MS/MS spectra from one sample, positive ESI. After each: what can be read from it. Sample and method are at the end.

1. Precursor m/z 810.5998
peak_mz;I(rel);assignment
86.0967;6;C5H12N+
123.0412;2;
137.0582;2;
146.9817;84;C2H5NaO4P+
181.0823;2;
184.0731;61;
185.0772;3;
209.0783;2;
467.2548;3;
468.2579;2;
469.2690;2;
506.3665;2;
605.5513;23;
606.5536;12;
607.5605;3;
627.5333;51;
628.5355;24;
629.5415;5;
751.5260;57;C41H77NaO8P+
752.5290;28;
753.5352;10;
810.5981;100;
Result: The ion is C44H86NNaO8P+. Likely class: Glycerophospholipids. It comes off at 786 s.

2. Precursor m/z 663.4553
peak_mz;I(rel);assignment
383.1417;9;C22H24O4P+
439.2046;34;C26H32O4P+
440.2088;9;
495.2675;100;C30H40O4P+
496.2711;32;
497.2736;6;
551.3301;60;C34H48O4P+
552.3328;23;
553.3367;4;
607.3927;32;C38H56O4P+
608.3957;15;
609.3984;3;
663.4545;10;precursor
Result: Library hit: Tris(2,4-di-tert-butylphenyl)phosphate; C42H63O4P; [M+H]+; CC(C)(C)c1ccc(OP(=O)(Oc2ccc(C(C)(C)C)cc2C(C)(C)C)Oc2ccc(C(C)(C)C)cc2C(C)(C)C)c(C(C)(C)C)c1. Class: Organic acids and derivatives > Organic phosphoric acids and derivatives. It comes off at 693 s.

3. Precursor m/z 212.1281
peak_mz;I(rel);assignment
79.0549;16;C6H7+
91.0546;12;C7H7+
93.0687;17;
95.0486;14;C6H7O+
95.0714;11;
96.0817;12;C6H10N+
97.0647;14;C6H9O+
98.0583;13;
107.0868;15;
108.0806;13;C7H10N+
109.1031;20;
110.0963;64;C7H12N+
111.0800;29;C7H11O+
112.0761;12;C6H10NO+
112.1116;10;C7H14N+
124.1132;10;
128.1070;10;C7H14NO+
135.1177;16;C10H15+
136.1104;14;
137.0967;100;C9H13O+
138.0920;12;C8H12NO+
152.1074;30;C9H14NO+
153.0902;13;C9H13O2+
153.1098;11;
154.1237;11;C9H16NO+
169.1341;46;
170.1173;12;C9H16NO2+
212.1274;21;precursor
Result: The ion is C11H18NO3+. It comes off at 791 s.

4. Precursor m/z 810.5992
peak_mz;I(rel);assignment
86.0971;8;C5H12N+
146.9817;86;C2H5NaO4P+
147.9860;2;
184.0732;60;
185.0766;4;
265.2547;2;
467.2519;5;C23H41NaO6P+
605.5500;27;
606.5540;13;
607.5583;3;
627.5331;57;
628.5373;26;
629.5400;6;
751.5245;56;C41H77NaO8P+
752.5274;28;
753.5336;8;
810.5985;100;precursor
Result: The ion is C44H86NNaO8P+. Likely class: Glycerophospholipids. It comes off at 787 s.

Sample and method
Source given for the study: food metagenome
Acquired on: maXis
Preparation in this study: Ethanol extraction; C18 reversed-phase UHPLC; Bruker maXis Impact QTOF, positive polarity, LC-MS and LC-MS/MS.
Extract: ethanol
Method: C18 RP-UHPLC, maXis Impact, positive mode
Food: Tuna with manoco
Setting: Amazon food
Material: food
Project: UrbanizationGradient Foods
